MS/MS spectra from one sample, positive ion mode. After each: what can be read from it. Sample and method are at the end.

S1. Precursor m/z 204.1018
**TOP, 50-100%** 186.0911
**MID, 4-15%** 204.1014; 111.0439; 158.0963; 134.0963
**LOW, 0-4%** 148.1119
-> Likely formula C12H13NO2 ([M+H]+, ion C12H14NO2+). Retention 2.5 min.
Peak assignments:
  204.1014 C12H14NO2+ precursor
  186.0911 C12H12NO+ (loss of H2O)
  158.0963 C11H12N+ (loss of CH2O2)
  134.0963 C9H12N+ (loss of C3H2O2)
  111.0439 C6H7O2+ (loss of C6H7N)

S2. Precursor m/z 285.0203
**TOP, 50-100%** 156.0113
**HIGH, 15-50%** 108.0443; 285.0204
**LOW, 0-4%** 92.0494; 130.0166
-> [M+H]+ of Sulfachloropyridazine (C10H9ClN4O2S); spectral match. Nc1ccc(S(=O)(=O)Nc2ccc(Cl)nn2)cc1. Retention 2.4 min.
Peak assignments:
  285.0204 C10H10ClN4O2S+ precursor
  156.0113 C6H6NO2S+
  130.0166 C4H5ClN3+
  108.0443 C6H6NO+
  92.0494 C6H6N+

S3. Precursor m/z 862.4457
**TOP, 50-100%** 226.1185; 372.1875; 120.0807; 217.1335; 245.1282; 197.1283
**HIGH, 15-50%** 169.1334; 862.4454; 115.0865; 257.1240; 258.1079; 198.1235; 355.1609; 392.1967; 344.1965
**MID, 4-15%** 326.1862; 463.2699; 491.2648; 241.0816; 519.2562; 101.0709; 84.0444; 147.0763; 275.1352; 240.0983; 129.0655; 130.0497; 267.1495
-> Likely formula C43H59N9O10 ([M+H]+, ion C43H60N9O10+). Retention 2.5 min.
Possible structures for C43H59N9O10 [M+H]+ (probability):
  CC(C)C(N)C(=O)N1CCCC1C(=O)NC(Cc1ccccc1)C(=O)NC(Cc1ccccc1)C(=O)N1CCCC1C(=O)NC(CCC(N)=O)C(=O)NC(CCC(N)=O)C(=O)O (in silico): 21%
  other: 79%
Peak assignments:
  862.4454 C43H60N9O10+ precursor
  344.1965 C19H26N3O3+
  326.1862 C19H24N3O2+
  267.1495 C17H19N2O+
  258.1079 C10H16N3O5+
  245.1282 C14H17N2O2+
  226.1185 C10H16N3O3+
  217.1335 C13H17N2O+
  198.1235 C9H16N3O2+
  197.1283 C10H17N2O2+
  169.1334 C9H17N2O+
  147.0763 C5H11N2O3+
  130.0497 C5H8NO3+
  129.0655 C5H9N2O2+
  120.0807 C8H10N+
  115.0865 C5H11N2O+
  101.0709 C4H9N2O+
  84.0444 C4H6NO+

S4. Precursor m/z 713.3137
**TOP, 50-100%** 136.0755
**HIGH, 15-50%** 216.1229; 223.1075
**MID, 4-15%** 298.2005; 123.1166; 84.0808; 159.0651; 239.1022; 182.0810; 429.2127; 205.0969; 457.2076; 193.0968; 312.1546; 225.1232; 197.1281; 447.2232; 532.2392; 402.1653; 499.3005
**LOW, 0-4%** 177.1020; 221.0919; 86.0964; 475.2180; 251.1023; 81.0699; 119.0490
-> Likely formula C34H44N6O11 ([M+H]+, ion C34H45N6O11+). Retention 2.4 min.
Possible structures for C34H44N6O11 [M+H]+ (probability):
  CC(C)CC(NC(=O)C1CCC(=O)N1)C(=O)NC(CO)C(=O)NC(Cc1ccc(O)cc1)C(=O)NCC(=O)NC(Cc1ccc(O)cc1)C(=O)O (in silico): 14%
  CCC(C)C(NC(=O)C1CCC(=O)N1)C(=O)NC(CO)C(=O)NC(Cc1ccc(O)cc1)C(=O)NCC(=O)NC(Cc1ccc(O)cc1)C(=O)O (in silico): 4%
  other: 82%
Peak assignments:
  532.2392 C25H34N5O8+
  402.1653 C20H24N3O6+
  312.1546 C14H22N3O5+
  298.2005 C16H28NO4+
  239.1022 C11H15N2O4+
  225.1232 C11H17N2O3+
  223.1075 C11H15N2O3+
  205.0969 C11H13N2O2+
  197.1281 C10H17N2O2+
  193.0968 C10H13N2O2+
  182.0810 C9H12NO3+
  159.0651 C7H11O4+
  136.0755 C8H10NO+
  123.1166 C9H15+
  84.0808 C5H10N+

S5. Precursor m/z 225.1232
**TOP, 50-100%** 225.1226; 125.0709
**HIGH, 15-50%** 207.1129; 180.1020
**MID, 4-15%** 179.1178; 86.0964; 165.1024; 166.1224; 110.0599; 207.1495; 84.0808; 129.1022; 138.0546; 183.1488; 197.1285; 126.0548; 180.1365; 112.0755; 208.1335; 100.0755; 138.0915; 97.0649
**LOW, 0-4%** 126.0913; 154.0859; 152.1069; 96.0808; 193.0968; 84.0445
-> Likely formula C11H16N2O3 ([M+H]+, ion C11H17N2O3+). Retention 2.3 min.
Peak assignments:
  225.1226 C11H17N2O3+ precursor
  207.1129 C11H15N2O2+ (loss of H2O)
  197.1285 C10H17N2O2+ (loss of CO)
  193.0968 C10H13N2O2+ (loss of CH4O)
  180.1020 C10H14NO2+ (loss of CH3NO)
  179.1178 C10H15N2O+ (loss of CH2O2)
  166.1224 C10H16NO+ (loss of CHNO2)
  165.1024 C9H13N2O+ (loss of C2H4O2)
  154.0859 C8H12NO2+ (loss of C3H5NO)
  152.1069 C9H14NO+ (loss of C2H3NO2)
  138.0915 C8H12NO+ (loss of C3H5NO2)
  138.0546 C7H8NO2+ (loss of C4H9NO)
  129.1022 C6H13N2O+ (loss of C5H4O2)
  126.0913 C7H12NO+ (loss of C4H5NO2)
  126.0548 C6H8NO2+ (loss of C5H9NO)
  125.0709 C6H9N2O+
  112.0755 C6H10NO+
  110.0599 C6H8NO+
  100.0755 C5H10NO+
  97.0649 C6H9O+
  96.0808 C6H10N+
  86.0964 C5H12N+
  84.0808 C5H10N+
  84.0445 C4H6NO+

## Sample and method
Sample origin: Homo sapiens
Acquired on: Q Exactive
Preparation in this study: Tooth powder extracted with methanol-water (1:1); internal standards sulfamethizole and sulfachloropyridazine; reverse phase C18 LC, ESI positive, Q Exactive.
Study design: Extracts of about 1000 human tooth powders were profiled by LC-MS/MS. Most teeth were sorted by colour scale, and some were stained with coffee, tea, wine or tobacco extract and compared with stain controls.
Clinical group: no disease reported
Material: tooth powder
Method: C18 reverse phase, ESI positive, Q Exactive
Extract: methanol-water (1:1)
Dataset: phase2 1000 teeth
MassIVE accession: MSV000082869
